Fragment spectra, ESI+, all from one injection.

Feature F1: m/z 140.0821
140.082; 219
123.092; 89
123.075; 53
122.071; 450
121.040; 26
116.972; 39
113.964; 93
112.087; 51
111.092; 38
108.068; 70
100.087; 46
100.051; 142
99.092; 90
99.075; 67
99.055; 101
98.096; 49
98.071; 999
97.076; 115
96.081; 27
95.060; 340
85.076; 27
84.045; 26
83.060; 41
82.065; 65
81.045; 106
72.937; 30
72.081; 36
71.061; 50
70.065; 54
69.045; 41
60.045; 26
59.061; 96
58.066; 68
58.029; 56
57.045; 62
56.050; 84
The ion is C6H10N3O+. (p = 0.99). Elutes at 493 s.
Peak formulas, by exact mass: 140.082 = C6H10N3O+ (precursor); 122.071 = C6H8N3+ (H2O lost); 112.087 = C5H10N3+ (CO lost); 100.051 = C3H6N3O+ (C3H4 lost); 99.055 = C4H7N2O+ (C2H3N lost); 98.071 = C4H8N3+ (C2H2O lost); 97.076 = C5H9N2+ (HNCO lost); 95.060 = C5H7N2+ (CH3NO lost); 83.060 = C4H7N2+ (C2H3NO lost); 82.065 = C5H8N+ (CH2N2O lost); 81.045 = C4H5N2+ (C2H5NO lost); 71.061 = C3H7N2+ (C3H3NO lost); 70.065 = C4H8N+ (C2H2N2O lost); 69.045 = C3H5N2+ (C3H5NO lost); 59.061 = C2H7N2+ (C4H3NO lost); 58.066 = C3H8N+ (C3H2N2O lost); 58.029 = C2H4NO+ (C4H6N2 lost); 57.045 = C2H5N2+ (C4H5NO lost); 56.050 = C3H6N+ (C3H4N2O lost)

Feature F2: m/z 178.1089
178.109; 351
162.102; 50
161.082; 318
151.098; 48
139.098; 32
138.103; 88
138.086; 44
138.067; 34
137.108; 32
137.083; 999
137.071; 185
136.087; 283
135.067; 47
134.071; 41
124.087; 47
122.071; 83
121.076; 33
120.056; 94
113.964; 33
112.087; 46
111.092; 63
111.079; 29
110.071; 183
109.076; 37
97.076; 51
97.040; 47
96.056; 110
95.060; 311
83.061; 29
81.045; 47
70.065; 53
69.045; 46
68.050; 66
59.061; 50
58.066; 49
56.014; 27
The ion is C8H12N5+. (p = 1.00). Elutes at 494 s.
Peak formulas, by exact mass: 178.109 = C8H12N5+ (precursor); 161.082 = C8H9N4+ (NH3 lost); 151.098 = C7H11N4+ (HCN lost); 138.103 = C7H12N3+ (CN2 lost); 137.083 = C6H9N4+ (C2H3N lost); 136.087 = C7H10N3+ (CH2N2 lost); 135.067 = C6H7N4+ (C2H5N lost); 134.071 = C7H8N3+ (CH4N2 lost); 124.087 = C6H10N3+ (C2H2N2 lost); 122.071 = C6H8N3+ (C2H4N2 lost); 120.056 = C6H6N3+ (C2H6N2 lost); 112.087 = C5H10N3+ (C3H2N2 lost); 111.092 = C6H11N2+ (C2HN3 lost); 110.071 = C5H8N3+ (C3H4N2 lost); 97.076 = C5H9N2+ (C3H3N3 lost); 96.056 = C4H6N3+ (C4H6N2 lost); 95.060 = C5H7N2+ (C3H5N3 lost); 81.045 = C4H5N2+ (C4H7N3 lost); 70.065 = C4H8N+; 69.045 = C3H5N2+; 68.050 = C4H6N+; 59.061 = C2H7N2+; 58.066 = C3H8N+

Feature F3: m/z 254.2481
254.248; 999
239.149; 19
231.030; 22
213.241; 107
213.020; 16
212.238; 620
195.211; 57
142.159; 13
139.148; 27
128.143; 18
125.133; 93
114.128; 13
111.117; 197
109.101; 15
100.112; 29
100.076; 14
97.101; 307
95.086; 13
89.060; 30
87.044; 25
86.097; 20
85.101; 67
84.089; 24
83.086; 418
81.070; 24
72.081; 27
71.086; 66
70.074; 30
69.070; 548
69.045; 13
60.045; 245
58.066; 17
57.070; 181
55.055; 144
Ion C16H32NO+, likely [M+H]+ of C16H31NO; structure open. (p = 0.82). Elutes at 497 s.
Peak formulas, by exact mass: 254.248 = C16H32NO+ (precursor); 212.238 = C14H30N+ (C2H2O lost); 195.211 = C14H27+ (C2H5NO lost); 139.148 = C10H19+; 125.133 = C9H17+; 111.117 = C8H15+; 100.112 = C6H14N+; 97.101 = C7H13+; 85.101 = C6H13+; 83.086 = C6H11+; 72.081 = C4H10N+; 71.086 = C5H11+; 69.070 = C5H9+; 60.045 = C2H6NO+; 57.070 = C4H9+; 55.055 = C4H7+

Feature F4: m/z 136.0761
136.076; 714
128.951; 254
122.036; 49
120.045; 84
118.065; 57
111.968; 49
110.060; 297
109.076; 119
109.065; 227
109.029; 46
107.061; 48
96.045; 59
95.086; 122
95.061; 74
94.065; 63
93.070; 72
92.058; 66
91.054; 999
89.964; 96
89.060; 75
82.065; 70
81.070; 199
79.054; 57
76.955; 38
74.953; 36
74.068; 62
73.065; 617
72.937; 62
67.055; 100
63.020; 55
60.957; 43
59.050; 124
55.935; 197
The ion is C8H10NO+. (p = 0.98). Elutes at 600 s.
Peak formulas, by exact mass: 136.076 = C8H10NO+ (precursor); 120.045 = C7H6NO+ (CH4 lost); 118.065 = C8H8N+ (H2O lost); 110.060 = C6H8NO+ (C2H2 lost); 109.065 = C7H9O+ (HCN lost); 96.045 = C5H6NO+ (C3H4 lost); 94.065 = C6H8N+ (C2H2O lost); 93.070 = C7H9+ (HNCO lost); 91.054 = C7H7+ (CH3NO lost); 82.065 = C5H8N+ (C3H2O lost); 81.070 = C6H9+ (C2HNO lost); 79.054 = C6H7+ (C2H3NO lost); 67.055 = C5H7+ (C3H3NO lost); 59.050 = C3H7O+ (C5H3N lost)

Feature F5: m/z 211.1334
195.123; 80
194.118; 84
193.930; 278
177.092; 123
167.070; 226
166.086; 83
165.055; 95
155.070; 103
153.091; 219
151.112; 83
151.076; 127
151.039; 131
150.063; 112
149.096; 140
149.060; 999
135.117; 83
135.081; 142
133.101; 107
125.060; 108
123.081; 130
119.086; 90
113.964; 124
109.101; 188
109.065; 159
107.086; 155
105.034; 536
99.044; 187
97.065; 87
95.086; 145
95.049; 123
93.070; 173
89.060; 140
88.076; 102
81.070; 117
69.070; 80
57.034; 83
Ion C12H19O3+, likely [M+H]+ of C12H18O3; structure open. (p = 0.98). Elutes at 539 s.
Peak formulas, by exact mass: 177.092 = C11H13O2+ (CH6O lost); 167.070 = C9H11O3+ (C3H8 lost); 155.070 = C8H11O3+ (C4H8 lost); 153.091 = C9H13O2+ (C3H6O lost); 151.112 = C10H15O+ (C2H4O2 lost); 151.076 = C9H11O2+ (C3H8O lost); 149.096 = C10H13O+ (C2H6O2 lost); 149.060 = C9H9O2+ (C3H10O lost); 135.117 = C10H15+ (C2H4O3 lost); 135.081 = C9H11O+ (C3H8O2 lost); 133.101 = C10H13+ (C2H6O3 lost); 125.060 = C7H9O2+ (C5H10O lost); 123.081 = C8H11O+ (C4H8O2 lost); 119.086 = C9H11+ (C3H8O3 lost); 109.101 = C8H13+; 109.065 = C7H9O+; 107.086 = C8H11+; 105.034 = C7H5O+; 99.044 = C5H7O2+; 97.065 = C6H9O+; 95.086 = C7H11+; 95.049 = C6H7O+; 93.070 = C7H9+; 81.070 = C6H9+; 69.070 = C5H9+; 57.034 = C3H5O+

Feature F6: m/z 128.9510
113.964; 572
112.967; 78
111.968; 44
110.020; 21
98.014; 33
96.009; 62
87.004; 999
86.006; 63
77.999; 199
Not annotated. Elutes at 504 s.

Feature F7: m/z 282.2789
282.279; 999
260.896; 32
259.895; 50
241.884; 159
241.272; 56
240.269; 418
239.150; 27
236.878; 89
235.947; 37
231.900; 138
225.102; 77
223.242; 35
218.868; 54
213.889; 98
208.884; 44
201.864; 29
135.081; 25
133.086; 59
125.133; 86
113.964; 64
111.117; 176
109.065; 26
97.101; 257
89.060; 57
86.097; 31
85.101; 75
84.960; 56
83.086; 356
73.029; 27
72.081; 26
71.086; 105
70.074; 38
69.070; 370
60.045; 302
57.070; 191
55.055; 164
The ion is C18H36NO+. (p = 1.00). Elutes at 502 s.
Peak formulas, by exact mass: 282.279 = C18H36NO+ (precursor); 240.269 = C16H34N+ (C2H2O lost); 223.242 = C16H31+ (C2H5NO lost); 125.133 = C9H17+; 111.117 = C8H15+; 109.065 = C7H9O+; 97.101 = C7H13+; 86.097 = C5H12N+; 85.101 = C6H13+; 83.086 = C6H11+; 72.081 = C4H10N+; 71.086 = C5H11+; 69.070 = C5H9+; 60.045 = C2H6NO+; 57.070 = C4H9+; 55.055 = C4H7+
Ranked candidates: N-[(E)-hexadec-2-enyl]acetamide, CCCCCCCCCCCCCC=CCNC(C)=O as [M+H]+ 41%; N-[(2S,3R)-3-hydroxyhexadecan-2-yl]acetamide, CCCCCCCCCCCCCC(O)C(C)NC(C)=O as [M+H-H2O]+ 8%; something else 51%

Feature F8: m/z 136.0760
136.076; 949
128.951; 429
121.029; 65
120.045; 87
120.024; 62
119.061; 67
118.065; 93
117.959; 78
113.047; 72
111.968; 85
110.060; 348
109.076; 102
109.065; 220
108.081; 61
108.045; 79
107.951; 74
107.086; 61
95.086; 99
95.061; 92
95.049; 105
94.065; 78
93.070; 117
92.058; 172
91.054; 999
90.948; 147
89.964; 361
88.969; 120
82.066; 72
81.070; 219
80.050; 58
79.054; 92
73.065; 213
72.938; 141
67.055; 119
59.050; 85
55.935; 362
The ion is C8H10NO+. (p = 0.98). Elutes at 545 s.
Peak formulas, by exact mass: 136.076 = C8H10NO+ (precursor); 120.045 = C7H6NO+ (CH4 lost); 118.065 = C8H8N+ (H2O lost); 110.060 = C6H8NO+ (C2H2 lost); 109.065 = C7H9O+ (HCN lost); 108.081 = C7H10N+ (CO lost); 108.045 = C6H6NO+ (C2H4 lost); 95.049 = C6H7O+ (C2H3N lost); 94.065 = C6H8N+ (C2H2O lost); 93.070 = C7H9+ (HNCO lost); 91.054 = C7H7+ (CH3NO lost); 82.066 = C5H8N+ (C3H2O lost); 81.070 = C6H9+ (C2HNO lost); 80.050 = C5H6N+ (C3H4O lost); 79.054 = C6H7+ (C2H3NO lost); 67.055 = C5H7+ (C3H3NO lost); 59.050 = C3H7O+ (C5H3N lost)

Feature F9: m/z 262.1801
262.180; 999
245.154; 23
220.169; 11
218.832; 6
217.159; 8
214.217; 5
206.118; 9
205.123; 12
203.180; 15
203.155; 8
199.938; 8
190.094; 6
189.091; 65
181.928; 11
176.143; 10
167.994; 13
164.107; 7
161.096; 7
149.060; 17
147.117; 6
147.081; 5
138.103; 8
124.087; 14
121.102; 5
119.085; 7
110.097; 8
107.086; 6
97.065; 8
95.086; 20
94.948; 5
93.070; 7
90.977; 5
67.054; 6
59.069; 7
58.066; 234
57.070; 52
The ion is C16H24NO2+. (p = 1.00). Elutes at 497 s.
Peak formulas, by exact mass: 262.180 = C16H24NO2+ (precursor); 245.154 = C16H21O2+ (NH3 lost); 220.169 = C14H22NO+ (C2H2O lost); 205.123 = C13H17O2+ (C3H7N lost); 203.180 = C15H23+ (CHNO2 lost); 189.091 = C12H13O2+ (C4H11N lost); 176.143 = C12H18N+ (C4H6O2 lost); 149.060 = C9H9O2+; 95.086 = C7H11+; 58.066 = C3H8N+; 57.070 = C4H9+

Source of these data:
Sample origin: Homo sapiens
Mass spectrometer: Q Exactive
Study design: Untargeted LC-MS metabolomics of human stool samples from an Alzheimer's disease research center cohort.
Material: stool
Project: U19 Stanford ADRC Samples
Keywords: metabolomics, stool samples
Accession: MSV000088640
